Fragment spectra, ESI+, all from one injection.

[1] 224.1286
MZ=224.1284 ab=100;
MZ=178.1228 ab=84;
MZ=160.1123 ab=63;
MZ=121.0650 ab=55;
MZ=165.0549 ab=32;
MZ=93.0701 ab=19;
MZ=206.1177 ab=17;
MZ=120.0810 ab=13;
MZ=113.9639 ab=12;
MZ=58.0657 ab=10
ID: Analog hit: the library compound | CC(O)CNC(Cc1ccc(O)cc1)C(=O)O | [M+H]+ | delta -15.9949 | -O. So [M+H]+ of C12H17NO3. Treat the relationship as a lead only. tR 45 s.
Fragment ions: 224.1284 = C12H18NO3+ precursor; 206.1177 = C12H16NO2+; 178.1228 = C11H16NO+; 165.0549 = C9H9O3+; 160.1123 = C11H14N+; 121.0650 = C8H9O+; 120.0810 = C8H10N+; 58.0657 = C3H8N+

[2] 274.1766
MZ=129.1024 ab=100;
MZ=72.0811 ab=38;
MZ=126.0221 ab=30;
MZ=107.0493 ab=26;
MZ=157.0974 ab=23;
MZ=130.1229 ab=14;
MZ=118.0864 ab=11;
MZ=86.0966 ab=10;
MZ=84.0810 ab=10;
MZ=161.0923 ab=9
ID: Likely formula C12H23N3O4 ([M+H]+, ion C12H24N3O4+). Estimated probability 0.94. tR 48 s.
Chance of each structure for C12H23N3O4 [M+H]+: Gly-Val-Val, CC(C)C(NC(=O)C(NC(=O)CN)C(C)C)C(=O)O 0.45; Val-Gly-Val, CC(C)C(N)C(=O)NCC(=O)NC(C(=O)O)C(C)C 0.05; other 0.50
Fragment ions: 161.0923 = C6H13N2O3+; 157.0974 = C7H13N2O2+; 130.1229 = C7H16NO+; 129.1024 = C6H13N2O+; 118.0864 = C5H12NO2+; 107.0493 = C7H7O+; 86.0966 = C5H12N+; 84.0810 = C5H10N+; 72.0811 = C4H10N+

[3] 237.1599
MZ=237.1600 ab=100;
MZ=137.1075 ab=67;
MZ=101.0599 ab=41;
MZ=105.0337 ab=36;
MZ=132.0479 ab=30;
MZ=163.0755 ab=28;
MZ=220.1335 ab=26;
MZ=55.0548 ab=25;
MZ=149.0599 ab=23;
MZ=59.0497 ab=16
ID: Ion formula probably C13H21N2O2+. Estimated probability 0.86. tR 49 s.
Fragment ions: 237.1600 = C13H21N2O2+ precursor; 220.1335 = C13H18NO2+; 163.0755 = C10H11O2+; 149.0599 = C9H9O2+; 137.1075 = C8H13N2+; 105.0337 = C7H5O+; 101.0599 = C5H9O2+; 59.0497 = C3H7O+; 55.0548 = C4H7+

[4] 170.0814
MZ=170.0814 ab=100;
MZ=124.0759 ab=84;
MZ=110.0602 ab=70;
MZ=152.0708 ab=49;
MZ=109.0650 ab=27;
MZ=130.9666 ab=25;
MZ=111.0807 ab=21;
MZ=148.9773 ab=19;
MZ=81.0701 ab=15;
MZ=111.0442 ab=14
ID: Ion formula C8H12NO3+; adduct and structure open. Estimated probability 0.99. tR 50 s.
Fragment ions: 170.0814 = C8H12NO3+ precursor; 152.0708 = C8H10NO2+; 124.0759 = C7H10NO+; 111.0807 = C7H11O+; 111.0442 = C6H7O2+; 110.0602 = C6H8NO+; 109.0650 = C7H9O+; 81.0701 = C6H9+

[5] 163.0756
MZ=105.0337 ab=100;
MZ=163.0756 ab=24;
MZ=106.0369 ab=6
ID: Ion formula C10H11O2+; adduct and structure open. May be an in-source fragment. Estimated probability 1.00. tR 51 s.
Fragment ions: 163.0756 = C10H11O2+ precursor; 105.0337 = C7H5O+

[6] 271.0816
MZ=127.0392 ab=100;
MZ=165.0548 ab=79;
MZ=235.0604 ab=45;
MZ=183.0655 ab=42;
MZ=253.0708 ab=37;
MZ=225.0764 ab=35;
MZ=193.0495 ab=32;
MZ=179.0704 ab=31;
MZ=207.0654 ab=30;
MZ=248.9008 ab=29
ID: Ion C12H15O7+; neutral C12H14O7, RDBE 6; structure open. tR 53 s.
Fragment ions: 253.0708 = C12H13O6+; 235.0604 = C12H11O5+; 225.0764 = C11H13O5+; 207.0654 = C11H11O4+; 193.0495 = C10H9O4+; 183.0655 = C9H11O4+; 179.0704 = C10H11O3+; 165.0548 = C9H9O3+; 127.0392 = C6H7O3+

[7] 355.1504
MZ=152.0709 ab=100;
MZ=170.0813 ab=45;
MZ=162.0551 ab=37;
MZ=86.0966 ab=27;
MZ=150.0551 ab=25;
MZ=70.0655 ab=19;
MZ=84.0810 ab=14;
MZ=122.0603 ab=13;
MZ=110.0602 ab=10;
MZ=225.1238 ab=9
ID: Likely formula C16H22N2O7 ([M+H]+, ion C16H23N2O7+). Estimated probability 0.74. tR 55 s.
Fragment ions: 225.1238 = C11H17N2O3+; 170.0813 = C8H12NO3+; 162.0551 = C9H8NO2+; 152.0709 = C8H10NO2+; 150.0551 = C8H8NO2+; 122.0603 = C7H8NO+; 110.0602 = C6H8NO+; 86.0966 = C5H12N+; 84.0810 = C5H10N+; 70.0655 = C4H8N+

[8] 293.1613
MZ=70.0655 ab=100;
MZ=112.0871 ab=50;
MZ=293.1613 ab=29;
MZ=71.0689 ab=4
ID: Ion formula probably C14H21N4O3+. Estimated probability 0.58. tR 57 s.
Fragment ions: 293.1613 = C14H21N4O3+ precursor; 112.0871 = C5H10N3+; 70.0655 = C4H8N+

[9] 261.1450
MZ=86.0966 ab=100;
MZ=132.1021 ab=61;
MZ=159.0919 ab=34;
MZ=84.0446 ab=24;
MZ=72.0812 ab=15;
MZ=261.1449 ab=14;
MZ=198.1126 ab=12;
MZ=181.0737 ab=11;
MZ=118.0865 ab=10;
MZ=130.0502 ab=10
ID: Formula C11H20N2O5, ion [M+H]+. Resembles gamma-Glutamylleucine (CC(C)CC(N=C(O)CCC(N)C(=O)O)C(=O)O) but not peak for peak; possibly an isomer. (Carboxylic acids and derivatives). tR 59 s.
Fragment ions: 261.1449 = C11H21N2O5+ precursor; 198.1126 = C10H16NO3+; 132.1021 = C6H14NO2+; 130.0502 = C5H8NO3+; 86.0966 = C5H12N+; 84.0446 = C4H6NO+

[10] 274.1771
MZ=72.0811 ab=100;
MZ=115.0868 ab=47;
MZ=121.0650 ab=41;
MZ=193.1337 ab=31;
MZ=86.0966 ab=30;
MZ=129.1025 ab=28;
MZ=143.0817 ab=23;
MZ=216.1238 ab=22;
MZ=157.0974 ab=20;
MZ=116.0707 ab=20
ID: Likely formula C12H23N3O4 ([M+H]+, ion C12H24N3O4+). Estimated probability 0.98. tR 59 s.
Fragment ions: 216.1238 = C10H18NO4+; 193.1337 = C11H17N2O+; 157.0974 = C7H13N2O2+; 143.0817 = C6H11N2O2+; 129.1025 = C6H13N2O+; 121.0650 = C8H9O+; 116.0707 = C5H10NO2+; 115.0868 = C5H11N2O+; 86.0966 = C5H12N+; 72.0811 = C4H10N+

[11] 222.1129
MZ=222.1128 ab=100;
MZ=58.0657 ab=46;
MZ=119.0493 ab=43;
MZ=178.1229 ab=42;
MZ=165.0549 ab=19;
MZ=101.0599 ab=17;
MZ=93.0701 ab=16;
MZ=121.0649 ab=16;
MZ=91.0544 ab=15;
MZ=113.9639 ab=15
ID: Ion formula C12H16NO3+; adduct and structure open. Estimated probability 1.00. tR 65 s.
Fragment ions: 222.1128 = C12H16NO3+ precursor; 178.1229 = C11H16NO+; 165.0549 = C9H9O3+; 121.0649 = C8H9O+; 119.0493 = C8H7O+; 101.0599 = C5H9O2+; 93.0701 = C7H9+; 91.0544 = C7H7+; 58.0657 = C3H8N+

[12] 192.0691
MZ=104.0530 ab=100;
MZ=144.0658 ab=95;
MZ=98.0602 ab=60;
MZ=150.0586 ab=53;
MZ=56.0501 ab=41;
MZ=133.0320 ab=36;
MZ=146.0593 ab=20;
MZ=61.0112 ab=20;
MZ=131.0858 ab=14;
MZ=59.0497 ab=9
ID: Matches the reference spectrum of N-acetyl-dl-methionine. Formula C7H13NO3S, ion [M+H]+, structure CSCCC(NC(C)=O)C(=O)O. Could also be CCCC(=O)NC(CS)C(=O)O. Compound class: Organic acids and derivatives / Carboxylic acids and derivatives. tR 67 s.
Fragment ions: 150.0586 = C5H12NO2S+; 144.0658 = C6H10NO3+; 133.0320 = C5H9O2S+; 104.0530 = C4H10NS+; 98.0602 = C5H8NO+; 61.0112 = C2H5S+; 56.0501 = C3H6N+

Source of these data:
Species: Mus musculus
MS platform: Q Exactive
Sample: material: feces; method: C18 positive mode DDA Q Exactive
Title: Maternal Infant Mouse Antibiotics
Accession: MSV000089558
